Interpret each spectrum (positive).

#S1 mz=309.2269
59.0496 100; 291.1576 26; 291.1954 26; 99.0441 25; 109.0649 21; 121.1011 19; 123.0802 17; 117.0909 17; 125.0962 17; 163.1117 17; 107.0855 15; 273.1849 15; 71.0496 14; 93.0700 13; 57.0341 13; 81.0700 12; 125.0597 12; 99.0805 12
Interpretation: Ion C15H33O6+, likely [M+H]+ of C15H32O6; structure open. Retention time: 3.1 min.
Peaks: m/z 57.0341 C3H5O+; m/z 59.0496 C3H7O+; m/z 71.0496 C4H7O+; m/z 81.0700 C6H9+; m/z 93.0700 C7H9+; m/z 99.0441 C5H7O2+; m/z 99.0805 C6H11O+; m/z 107.0855 C8H11+; m/z 109.0649 C7H9O+; m/z 117.0909 C6H13O2+; m/z 121.1011 C9H13+; m/z 123.0802 C8H11O+; m/z 125.0597 C7H9O2+; m/z 125.0962 C8H13O+; m/z 163.1117 C11H15O+

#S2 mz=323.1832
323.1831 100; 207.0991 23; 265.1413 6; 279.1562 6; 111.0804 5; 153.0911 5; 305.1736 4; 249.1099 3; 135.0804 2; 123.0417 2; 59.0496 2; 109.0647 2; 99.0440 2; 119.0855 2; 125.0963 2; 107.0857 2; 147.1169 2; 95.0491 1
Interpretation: Composition C16H28NaO5+; not identified further. This ion alone may not settle the call. Retention time: 3.1 min.
Peaks: m/z 59.0496 C3H7O+; m/z 95.0491 C6H7O+; m/z 99.0440 C5H7O2+; m/z 107.0857 C8H11+; m/z 109.0647 C7H9O+; m/z 111.0804 C7H11O+; m/z 119.0855 C9H11+; m/z 123.0417 C5H8NaO2+; m/z 125.0963 C8H13O+; m/z 135.0804 C9H11O+; m/z 147.1169 C11H15+; m/z 153.0911 C9H13O2+; m/z 207.0991 C10H16NaO3+; m/z 249.1099 C12H18NaO4+ (C4H10O lost); m/z 265.1413 C13H22NaO4+ (C3H6O lost); m/z 279.1562 C14H24NaO4+ (C2H4O lost); m/z 323.1831 C16H28NaO5+ precursor

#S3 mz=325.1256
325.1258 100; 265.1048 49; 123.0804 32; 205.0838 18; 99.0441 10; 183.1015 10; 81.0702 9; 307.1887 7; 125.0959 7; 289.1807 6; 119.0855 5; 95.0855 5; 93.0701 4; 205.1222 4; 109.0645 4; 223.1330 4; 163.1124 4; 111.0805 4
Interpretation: Ion C14H22NaO7+, likely [M+Na]+ of C14H22O7; structure open. Retention time: 3.2 min.
Peaks: m/z 81.0702 C6H9+; m/z 93.0701 C7H9+; m/z 95.0855 C7H11+; m/z 99.0441 C5H7O2+; m/z 109.0645 C7H9O+; m/z 111.0805 C7H11O+; m/z 119.0855 C9H11+; m/z 123.0804 C8H11O+; m/z 125.0959 C8H13O+; m/z 163.1124 C11H15O+; m/z 183.1015 C10H15O3+; m/z 205.0838 C10H14NaO3+; m/z 205.1222 C13H17O2+; m/z 223.1330 C13H19O3+; m/z 265.1048 C12H18NaO5+ (C2H4O2 lost); m/z 325.1258 C14H22NaO7+ precursor
Structure candidates for C14H22O7 [M+Na]+, most likely first: (5,6-diacetyloxy-3,4-dimethyloxan-2-yl)methyl acetate, CC(=O)OCC1OC(OC(C)=O)C(OC(C)=O)C(C)C1C 5%; (3,6-diacetyloxy-4,5-dimethyloxan-2-yl)methyl acetate, CC(=O)OCC1OC(OC(C)=O)C(C)C(C)C1OC(C)=O 5%; other 90%

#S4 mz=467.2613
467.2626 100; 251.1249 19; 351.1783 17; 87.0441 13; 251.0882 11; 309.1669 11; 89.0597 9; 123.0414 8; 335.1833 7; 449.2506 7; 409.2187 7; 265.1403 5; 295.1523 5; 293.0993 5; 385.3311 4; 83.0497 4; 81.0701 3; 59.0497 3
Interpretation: Ion C23H40NaO8+, likely [M+Na]+ of C23H40O8; structure open. Retention time: 3.3 min.
Peaks: m/z 59.0497 C3H7O+; m/z 81.0701 C6H9+; m/z 83.0497 C5H7O+; m/z 87.0441 C4H7O2+; m/z 89.0597 C4H9O2+; m/z 123.0414 C5H8NaO2+; m/z 251.0882 C11H16NaO5+; m/z 251.1249 C12H20NaO4+; m/z 265.1403 C13H22NaO4+; m/z 293.0993 C13H18NaO6+; m/z 295.1523 C14H24NaO5+; m/z 309.1669 C15H26NaO5+; m/z 335.1833 C17H28NaO5+; m/z 351.1783 C17H28NaO6+; m/z 409.2187 C20H34NaO7+ (C3H6O lost); m/z 449.2506 C23H38NaO7+ (H2O lost); m/z 467.2626 C23H40NaO8+ precursor

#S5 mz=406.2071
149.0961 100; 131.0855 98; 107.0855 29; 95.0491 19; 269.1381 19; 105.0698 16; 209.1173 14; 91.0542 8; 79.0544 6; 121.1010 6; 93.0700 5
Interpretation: Ion C18H32NO9+, likely [M+NH4]+ of C18H28O9; structure open. Retention time: 3.6 min.
Peaks: m/z 79.0544 C6H7+; m/z 91.0542 C7H7+; m/z 93.0700 C7H9+; m/z 95.0491 C6H7O+; m/z 105.0698 C8H9+; m/z 107.0855 C8H11+; m/z 121.1010 C9H13+; m/z 131.0855 C10H11+; m/z 149.0961 C10H13O+; m/z 209.1173 C12H17O3+; m/z 269.1381 C14H21O5+
Structure candidates for C18H28O9 [M+NH4]+, most likely first: CC(=O)OCC(OC(C)=O)C1(C)CCC(C(C)(COC(C)=O)OC(C)=O)O1 11%; other 89%

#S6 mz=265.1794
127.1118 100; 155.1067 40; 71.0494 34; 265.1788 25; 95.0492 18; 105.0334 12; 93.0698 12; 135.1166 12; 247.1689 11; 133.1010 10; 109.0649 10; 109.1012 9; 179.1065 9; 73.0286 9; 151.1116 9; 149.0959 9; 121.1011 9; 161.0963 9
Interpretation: Composition C16H25O3+; not identified further. Retention time: 3.7 min.
Peaks: m/z 71.0494 C4H7O+; m/z 73.0286 C3H5O2+; m/z 93.0698 C7H9+; m/z 95.0492 C6H7O+; m/z 105.0334 C7H5O+; m/z 109.0649 C7H9O+; m/z 109.1012 C8H13+; m/z 121.1011 C9H13+; m/z 127.1118 C8H15O+; m/z 133.1010 C10H13+; m/z 135.1166 C10H15+; m/z 149.0959 C10H13O+; m/z 151.1116 C10H15O+; m/z 155.1067 C9H15O2+; m/z 161.0963 C11H13O+; m/z 179.1065 C11H15O2+ (C5H10O lost); m/z 247.1689 C16H23O2+ (H2O lost); m/z 265.1788 C16H25O3+ precursor

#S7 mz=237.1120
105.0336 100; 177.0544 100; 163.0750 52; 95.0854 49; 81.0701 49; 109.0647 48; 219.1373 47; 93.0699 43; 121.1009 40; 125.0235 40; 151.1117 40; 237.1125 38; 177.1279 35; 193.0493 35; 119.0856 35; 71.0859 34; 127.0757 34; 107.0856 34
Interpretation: Ion C13H17O4+, likely [M+H]+ of C13H16O4; structure open. Retention time: 3.9 min.
Peaks: m/z 71.0859 C5H11+; m/z 81.0701 C6H9+; m/z 93.0699 C7H9+; m/z 95.0854 C7H11+; m/z 105.0336 C7H5O+; m/z 107.0856 C8H11+; m/z 109.0647 C7H9O+; m/z 119.0856 C9H11+; m/z 121.1009 C9H13+; m/z 125.0235 C6H5O3+; m/z 127.0757 C7H11O2+; m/z 151.1117 C10H15O+ (C3H2O3 lost); m/z 163.0750 C10H11O2+ (C3H6O2 lost); m/z 177.0544 C10H9O3+ (C3H8O lost); m/z 193.0493 C10H9O4+ (C3H8 lost); m/z 237.1125 C13H17O4+ precursor

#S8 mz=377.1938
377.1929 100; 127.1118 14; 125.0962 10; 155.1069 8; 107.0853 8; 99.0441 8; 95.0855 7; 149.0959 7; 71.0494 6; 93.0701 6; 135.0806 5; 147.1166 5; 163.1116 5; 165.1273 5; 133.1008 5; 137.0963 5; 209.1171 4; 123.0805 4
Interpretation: Composition C19H30NaO6+; not identified further. This ion alone may not settle the call. Retention time: 3.9 min.
Peaks: m/z 71.0494 C4H7O+; m/z 93.0701 C7H9+; m/z 95.0855 C7H11+; m/z 99.0441 C5H7O2+; m/z 107.0853 C8H11+; m/z 123.0805 C8H11O+; m/z 125.0962 C8H13O+; m/z 127.1118 C8H15O+; m/z 133.1008 C10H13+; m/z 135.0806 C9H11O+; m/z 137.0963 C9H13O+; m/z 147.1166 C11H15+; m/z 149.0959 C10H13O+; m/z 155.1069 C9H15O2+; m/z 163.1116 C11H15O+; m/z 165.1273 C11H17O+; m/z 209.1171 C12H17O3+; m/z 377.1929 C19H30NaO6+ precursor

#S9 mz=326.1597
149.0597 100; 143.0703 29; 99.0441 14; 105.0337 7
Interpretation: Ion C16H24NO6+, likely [M+NH4]+ of C16H20O6; structure open. Retention time: 3.9 min.
Peaks: m/z 99.0441 C5H7O2+; m/z 105.0337 C7H5O+; m/z 143.0703 C7H11O3+; m/z 149.0597 C9H9O2+
Structure candidates for C16H20O6 [M+NH4]+, most likely first: CC(=O)CCC(=O)OCCOCCOC(=O)c1ccccc1 (in silico) 20%; other 80%

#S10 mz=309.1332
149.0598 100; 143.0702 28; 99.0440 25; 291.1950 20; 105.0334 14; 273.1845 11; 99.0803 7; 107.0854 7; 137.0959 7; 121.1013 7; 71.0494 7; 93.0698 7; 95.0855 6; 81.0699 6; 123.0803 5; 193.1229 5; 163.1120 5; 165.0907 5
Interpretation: Ion C16H21O6+, likely [M+H]+ of C16H20O6; structure open. Retention time: 3.9 min.
Peaks: m/z 71.0494 C4H7O+; m/z 81.0699 C6H9+; m/z 93.0698 C7H9+; m/z 95.0855 C7H11+; m/z 99.0440 C5H7O2+; m/z 99.0803 C6H11O+; m/z 105.0334 C7H5O+; m/z 107.0854 C8H11+; m/z 121.1013 C9H13+; m/z 123.0803 C8H11O+; m/z 137.0959 C9H13O+; m/z 143.0702 C7H11O3+; m/z 149.0598 C9H9O2+; m/z 163.1120 C11H15O+; m/z 165.0907 C10H13O2+; m/z 193.1229 C12H17O2+
Structure candidates for C16H20O6 [M+H]+, most likely first: CC(=O)CCC(=O)OCCOCCOC(=O)c1ccccc1 (in silico) 21%; other 79%

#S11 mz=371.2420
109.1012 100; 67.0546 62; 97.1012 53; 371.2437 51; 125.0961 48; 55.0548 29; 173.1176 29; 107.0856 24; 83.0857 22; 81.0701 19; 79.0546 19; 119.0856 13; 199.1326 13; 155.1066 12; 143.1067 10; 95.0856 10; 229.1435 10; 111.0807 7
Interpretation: Ion C20H35O6+, likely [M+H]+ of C20H34O6; structure open. Retention time: 4.1 min.
Peaks: m/z 55.0548 C4H7+; m/z 67.0546 C5H7+; m/z 79.0546 C6H7+; m/z 81.0701 C6H9+; m/z 83.0857 C6H11+; m/z 95.0856 C7H11+; m/z 97.1012 C7H13+; m/z 107.0856 C8H11+; m/z 109.1012 C8H13+; m/z 111.0807 C7H11O+; m/z 119.0856 C9H11+; m/z 125.0961 C8H13O+; m/z 143.1067 C8H15O2+; m/z 155.1066 C9H15O2+; m/z 173.1176 C9H17O3+; m/z 199.1326 C11H19O3+; m/z 229.1435 C12H21O4+; m/z 371.2437 C20H35O6+ precursor

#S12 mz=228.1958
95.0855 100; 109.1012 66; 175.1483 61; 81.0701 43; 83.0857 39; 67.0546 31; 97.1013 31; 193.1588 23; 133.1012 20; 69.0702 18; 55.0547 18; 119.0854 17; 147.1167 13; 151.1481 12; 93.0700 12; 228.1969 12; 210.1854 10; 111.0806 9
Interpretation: Composition C13H26NO2+; not identified further. Retention time: 4.1 min.
Peaks: m/z 55.0547 C4H7+; m/z 67.0546 C5H7+; m/z 69.0702 C5H9+; m/z 81.0701 C6H9+; m/z 83.0857 C6H11+; m/z 93.0700 C7H9+; m/z 95.0855 C7H11+; m/z 97.1013 C7H13+; m/z 109.1012 C8H13+; m/z 111.0806 C7H11O+; m/z 119.0854 C9H11+; m/z 133.1012 C10H13+ (C3H13NO2 lost); m/z 147.1167 C11H15+ (C2H11NO2 lost); m/z 151.1481 C11H19+ (C2H7NO2 lost); m/z 175.1483 C13H19+ (2 H2O + NH3 lost); m/z 193.1588 C13H21O+ (H2O + NH3 lost); m/z 210.1854 C13H24NO+ (H2O lost); m/z 228.1969 C13H26NO2+ precursor

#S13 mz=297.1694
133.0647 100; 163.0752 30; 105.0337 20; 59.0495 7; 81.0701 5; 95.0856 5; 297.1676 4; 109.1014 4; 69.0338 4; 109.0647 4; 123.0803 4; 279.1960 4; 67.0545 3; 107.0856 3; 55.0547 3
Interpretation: Composition C16H25O5+; not identified further. Retention time: 4.1 min.
Peaks: m/z 59.0495 C3H7O+; m/z 81.0701 C6H9+; m/z 95.0856 C7H11+; m/z 105.0337 C7H5O+; m/z 133.0647 C9H9O+; m/z 163.0752 C10H11O2+; m/z 297.1676 C16H25O5+ precursor

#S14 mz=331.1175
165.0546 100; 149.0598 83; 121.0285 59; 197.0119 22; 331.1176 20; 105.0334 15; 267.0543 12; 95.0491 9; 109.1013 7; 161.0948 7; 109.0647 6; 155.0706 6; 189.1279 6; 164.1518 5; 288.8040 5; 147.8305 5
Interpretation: Best ion formula, uncertain: C18H19O6+. Retention time: 4.2 min.
Peaks: m/z 95.0491 C6H7O+; m/z 105.0334 C7H5O+; m/z 109.0647 C7H9O+; m/z 109.1013 C8H13+; m/z 121.0285 C7H5O2+; m/z 149.0598 C9H9O2+; m/z 155.0706 C8H11O3+; m/z 165.0546 C9H9O3+; m/z 331.1176 C18H19O6+ precursor
Structure candidates for C18H18O6 [M+H]+, most likely first: O=C(OCCOCCOC(=O)c1ccc(O)cc1)c1ccccc1 (in silico) 9%; O=C(OCCOCCOC(=O)c1ccccc1O)c1ccccc1 (in silico) 8%; other 83%

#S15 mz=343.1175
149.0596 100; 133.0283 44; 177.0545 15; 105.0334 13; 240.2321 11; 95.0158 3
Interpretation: Ion C19H19O6+, likely [M+H]+ of C19H18O6; structure open. Retention time: 4.6 min.
Peaks: m/z 105.0334 C7H5O+; m/z 133.0283 C8H5O2+; m/z 149.0596 C9H9O2+; m/z 177.0545 C10H9O3+
Structure candidates for C19H18O6 [M+H]+, most likely first: 2-[2-(2-oxo-2-phenylacetyl)oxyethoxy]ethyl benzoate, O=C(OCCOCCOC(=O)c1ccccc1)C(=O)c1ccccc1 30%; O=Cc1ccccc1C(=O)OCCOCCOC(=O)c1ccccc1 (in silico) 3%; other 67%

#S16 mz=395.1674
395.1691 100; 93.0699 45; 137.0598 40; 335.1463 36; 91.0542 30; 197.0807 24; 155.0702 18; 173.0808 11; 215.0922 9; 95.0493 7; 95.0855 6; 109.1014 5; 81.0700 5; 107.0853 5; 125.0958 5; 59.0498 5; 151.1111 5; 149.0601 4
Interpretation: Ion C18H28NaO8+, likely [M+Na]+ of C18H28O8; structure open. Retention time: 4.8 min.
Peaks: m/z 59.0498 C3H7O+; m/z 81.0700 C6H9+; m/z 91.0542 C7H7+; m/z 93.0699 C7H9+; m/z 95.0493 C6H7O+; m/z 95.0855 C7H11+; m/z 107.0853 C8H11+; m/z 109.1014 C8H13+; m/z 125.0958 C8H13O+; m/z 137.0598 C8H9O2+; m/z 149.0601 C9H9O2+; m/z 151.1111 C10H15O+; m/z 155.0702 C8H11O3+; m/z 173.0808 C8H13O4+; m/z 197.0807 C10H13O4+; m/z 215.0922 C10H15O5+; m/z 335.1463 C16H24NaO6+ (C2H4O2 lost); m/z 395.1691 C18H28NaO8+ precursor

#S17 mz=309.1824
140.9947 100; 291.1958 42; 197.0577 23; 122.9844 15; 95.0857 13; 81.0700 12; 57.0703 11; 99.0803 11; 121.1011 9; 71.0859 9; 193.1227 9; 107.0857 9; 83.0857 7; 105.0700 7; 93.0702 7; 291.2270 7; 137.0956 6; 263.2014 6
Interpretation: Ion C14H30O5P+, likely [M+H]+ of C14H29O5P; structure open. Class: Organic phosphonic acids and derivatives. Retention time: 5.1 min.
Peaks: m/z 57.0703 C4H9+; m/z 71.0859 C5H11+; m/z 81.0700 C6H9+; m/z 83.0857 C6H11+; m/z 93.0702 C7H9+; m/z 95.0857 C7H11+; m/z 99.0803 C6H11O+; m/z 105.0700 C8H9+; m/z 107.0857 C8H11+; m/z 121.1011 C9H13+; m/z 122.9844 C2H4O4P+; m/z 137.0956 C9H13O+; m/z 140.9947 C2H6O5P+; m/z 193.1227 C12H17O2+; m/z 197.0577 C6H14O5P+

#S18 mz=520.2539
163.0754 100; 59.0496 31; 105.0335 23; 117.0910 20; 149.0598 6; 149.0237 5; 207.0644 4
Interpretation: Ion C27H38NO9+, likely [M+NH4]+ of C27H34O9; structure open. Class: Benzene and substituted derivatives. Retention time: 5.1 min.
Peaks: m/z 59.0496 C3H7O+; m/z 105.0335 C7H5O+; m/z 117.0910 C6H13O2+; m/z 149.0237 C8H5O3+; m/z 149.0598 C9H9O2+; m/z 163.0754 C10H11O2+; m/z 207.0644 C11H11O4+

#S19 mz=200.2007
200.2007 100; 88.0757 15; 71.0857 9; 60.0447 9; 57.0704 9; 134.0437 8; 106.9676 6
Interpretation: Ion C12H26NO+, likely [M+H]+ of C12H25NO; structure open. Retention time: 5.1 min.
Peaks: m/z 57.0704 C4H9+; m/z 60.0447 C2H6NO+; m/z 71.0857 C5H11+; m/z 88.0757 C4H10NO+; m/z 200.2007 C12H26NO+ precursor
Structure candidates for C12H25NO [M+H]+, most likely first: N-decylacetamide, CCCCCCCCCCNC(C)=O 18%; N-(8-methylnonyl)acetamide, CC(=O)NCCCCCCCC(C)C 7%; other 75%

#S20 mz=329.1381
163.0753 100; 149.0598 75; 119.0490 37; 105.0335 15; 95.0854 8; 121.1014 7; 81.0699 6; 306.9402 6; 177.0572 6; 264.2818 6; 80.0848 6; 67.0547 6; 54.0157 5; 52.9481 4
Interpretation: Composition C19H21O5+; not identified further. Retention time: 5.1 min.
Peaks: m/z 67.0547 C5H7+; m/z 81.0699 C6H9+; m/z 95.0854 C7H11+; m/z 105.0335 C7H5O+; m/z 119.0490 C8H7O+; m/z 121.1014 C9H13+; m/z 149.0598 C9H9O2+; m/z 163.0753 C10H11O2+

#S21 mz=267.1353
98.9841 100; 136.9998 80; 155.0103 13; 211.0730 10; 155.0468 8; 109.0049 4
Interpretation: Ion C11H24O5P+, likely [M+H]+ of C11H23O5P; structure open. Class: Organic phosphonic acids and derivatives. Retention time: 5.2 min.
Peaks: m/z 98.9841 H4O4P+; m/z 109.0049 C2H6O3P+; m/z 136.9998 C3H6O4P+; m/z 155.0103 C3H8O5P+; m/z 155.0468 C4H12O4P+; m/z 211.0730 C7H16O5P+ (C4H8 lost)

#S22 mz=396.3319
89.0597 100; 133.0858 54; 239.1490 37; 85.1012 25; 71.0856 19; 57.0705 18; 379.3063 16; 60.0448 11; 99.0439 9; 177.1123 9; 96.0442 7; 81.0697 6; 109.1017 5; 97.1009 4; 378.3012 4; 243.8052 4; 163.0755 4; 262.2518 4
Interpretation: Ion C20H46NO6+, likely [M+NH4]+ of C20H42O6; structure open. Retention time: 5.3 min.
Peaks: m/z 57.0705 C4H9+; m/z 71.0856 C5H11+; m/z 81.0697 C6H9+; m/z 85.1012 C6H13+; m/z 89.0597 C4H9O2+; m/z 97.1009 C7H13+; m/z 99.0439 C5H7O2+; m/z 109.1017 C8H13+; m/z 133.0858 C6H13O3+; m/z 177.1123 C8H17O4+; m/z 239.1490 C10H23O6+; m/z 379.3063 C20H43O6+ (NH3 lost)
Structure candidates for C20H42O6 [M+NH4]+, most likely first: 2-[2-[2-[2-(2-decoxyethoxy)ethoxy]ethoxy]ethoxy]ethanol, CCCCCCCCCCOCCOCCOCCOCCOCCO 52%; CCCCC(C)CCCCOCCOCCOCCOCCOCCO 6%; CCCCCCC(C)CCOCCOCCOCCOCCOCCO 5%; CC(C)CCCCCCCOCCOCCOCCOCCOCCO 4%; CCCCCC(C)CCCOCCOCCOCCOCCOCCO 4%; other 29%

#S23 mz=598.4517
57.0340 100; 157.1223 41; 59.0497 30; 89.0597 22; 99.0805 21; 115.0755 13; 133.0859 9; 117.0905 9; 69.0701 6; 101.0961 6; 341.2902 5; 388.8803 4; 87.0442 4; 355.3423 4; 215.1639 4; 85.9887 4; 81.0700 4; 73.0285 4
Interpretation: Ion C30H64NO10+, likely [M+NH4]+ of C30H60O10; structure open. Class: Organooxygen compounds. Retention time: 5.3 min.
Peaks: m/z 57.0340 C3H5O+; m/z 59.0497 C3H7O+; m/z 69.0701 C5H9+; m/z 81.0700 C6H9+; m/z 87.0442 C4H7O2+; m/z 89.0597 C4H9O2+; m/z 99.0805 C6H11O+; m/z 101.0961 C6H13O+; m/z 115.0755 C6H11O2+; m/z 117.0905 C6H13O2+; m/z 133.0859 C6H13O3+; m/z 157.1223 C9H17O2+; m/z 215.1639 C12H23O3+
Structure candidates for C30H60O10 [M+NH4]+, most likely first: C=CCOCC(C)OCC(C)OCC(C)OCC(C)OCC(C)OCC(C)OCC(C)OCC(C)OCC(C)O (in silico) 18%; C=CCOC(C)COC(C)COC(C)COC(C)COC(C)COC(C)COC(C)COC(C)COC(C)CO (in silico) 5%; other 77%

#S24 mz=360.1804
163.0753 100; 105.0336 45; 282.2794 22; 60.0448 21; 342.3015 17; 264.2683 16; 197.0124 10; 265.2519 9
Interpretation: Composition C20H26NO5+; not identified further. Retention time: 5.4 min.
Peaks: m/z 105.0336 C7H5O+; m/z 163.0753 C10H11O2+

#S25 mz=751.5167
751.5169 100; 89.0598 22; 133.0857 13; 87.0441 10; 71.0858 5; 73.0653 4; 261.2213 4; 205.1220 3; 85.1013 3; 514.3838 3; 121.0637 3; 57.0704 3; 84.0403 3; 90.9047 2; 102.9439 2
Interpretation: Ion C37H76NaO13+, likely [M+Na]+ of C37H76O13; structure open. Class: Organooxygen compounds. This ion alone may not settle the call. Retention time: 5.8 min.
Peaks: m/z 57.0704 C4H9+; m/z 71.0858 C5H11+; m/z 73.0653 C4H9O+; m/z 85.1013 C6H13+; m/z 87.0441 C4H7O2+; m/z 89.0598 C4H9O2+; m/z 133.0857 C6H13O3+; m/z 205.1220 C13H17O2+; m/z 261.2213 C18H29O+; m/z 751.5169 C37H76NaO13+ precursor

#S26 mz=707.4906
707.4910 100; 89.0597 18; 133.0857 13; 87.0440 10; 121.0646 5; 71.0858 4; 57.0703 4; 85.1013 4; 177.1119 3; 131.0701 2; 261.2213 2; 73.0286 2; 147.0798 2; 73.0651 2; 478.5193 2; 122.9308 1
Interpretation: Ion C35H72NaO12+, likely [M+Na]+ of C35H72O12; structure open. This ion alone may not settle the call. Retention time: 5.8 min.
Peaks: m/z 57.0703 C4H9+; m/z 71.0858 C5H11+; m/z 73.0286 C3H5O2+; m/z 73.0651 C4H9O+; m/z 85.1013 C6H13+; m/z 87.0440 C4H7O2+; m/z 89.0597 C4H9O2+; m/z 121.0646 C8H9O+; m/z 131.0701 C6H11O3+; m/z 133.0857 C6H13O3+; m/z 147.0798 C10H11O+; m/z 177.1119 C8H17O4+; m/z 261.2213 C18H29O+; m/z 707.4910 C35H72NaO12+ precursor

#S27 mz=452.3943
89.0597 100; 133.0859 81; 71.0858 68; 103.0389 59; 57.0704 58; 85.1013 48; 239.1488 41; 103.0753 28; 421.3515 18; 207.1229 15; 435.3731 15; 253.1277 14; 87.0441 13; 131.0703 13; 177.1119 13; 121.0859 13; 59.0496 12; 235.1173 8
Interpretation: Ion C24H54NO6+, likely [M+NH4]+ of C24H50O6; structure open. Retention time: 6.0 min.
Peaks: m/z 57.0704 C4H9+; m/z 59.0496 C3H7O+; m/z 71.0858 C5H11+; m/z 85.1013 C6H13+; m/z 87.0441 C4H7O2+; m/z 103.0389 C4H7O3+; m/z 103.0753 C5H11O2+; m/z 121.0859 C5H13O3+; m/z 131.0703 C6H11O3+; m/z 207.1229 C9H19O5+; m/z 239.1488 C10H23O6+; m/z 421.3515 C23H49O6+ (CH5N lost)
Structure candidates for C24H50O6 [M+NH4]+, most likely first: CCCCCCCCCCCCCCOCCOCCOCCOCCOCCO 49%; other 51%

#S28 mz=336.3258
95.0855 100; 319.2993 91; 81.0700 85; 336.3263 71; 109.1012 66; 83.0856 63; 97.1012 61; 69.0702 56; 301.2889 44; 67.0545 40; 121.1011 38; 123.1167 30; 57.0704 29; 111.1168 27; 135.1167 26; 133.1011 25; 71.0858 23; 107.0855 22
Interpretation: Ion C22H42NO+, likely [M+H]+ of C22H41NO; structure open. Retention time: 6.1 min.
Peaks: m/z 57.0704 C4H9+; m/z 67.0545 C5H7+; m/z 69.0702 C5H9+; m/z 71.0858 C5H11+; m/z 81.0700 C6H9+; m/z 83.0856 C6H11+; m/z 95.0855 C7H11+; m/z 97.1012 C7H13+; m/z 107.0855 C8H11+; m/z 109.1012 C8H13+; m/z 111.1168 C8H15+; m/z 121.1011 C9H13+; m/z 123.1167 C9H15+; m/z 133.1011 C10H13+; m/z 135.1167 C10H15+; m/z 301.2889 C22H37+ (H2O + NH3 lost); m/z 319.2993 C22H39O+ (NH3 lost); m/z 336.3263 C22H42NO+ precursor

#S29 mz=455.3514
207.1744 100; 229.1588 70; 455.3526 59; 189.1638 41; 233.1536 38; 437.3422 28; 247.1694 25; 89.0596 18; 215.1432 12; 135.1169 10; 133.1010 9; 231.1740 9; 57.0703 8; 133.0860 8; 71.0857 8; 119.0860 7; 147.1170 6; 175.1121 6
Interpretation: Composition C30H47O3+; not identified further. Retention time: 6.1 min.
Peaks: m/z 57.0703 C4H9+; m/z 71.0857 C5H11+; m/z 119.0860 C9H11+; m/z 133.1010 C10H13+; m/z 135.1169 C10H15+; m/z 147.1170 C11H15+; m/z 175.1121 C12H15O+; m/z 189.1638 C14H21+; m/z 207.1744 C14H23O+; m/z 215.1432 C15H19O+; m/z 229.1588 C16H21O+; m/z 231.1740 C16H23O+; m/z 233.1536 C15H21O2+; m/z 247.1694 C16H23O2+; m/z 437.3422 C30H45O2+ (H2O lost); m/z 455.3526 C30H47O3+ precursor

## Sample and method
Source: Homo sapiens
Instrument: Q Exactive
Clinical group: Staphylococcus aureus device infection
Method: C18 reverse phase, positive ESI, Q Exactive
Extract: ethanol-water (1:1)
Time: day 19
Treatment: bacteriophage therapy with antibiotics
Material: nasal cavity swab
Study: Bacteriophage
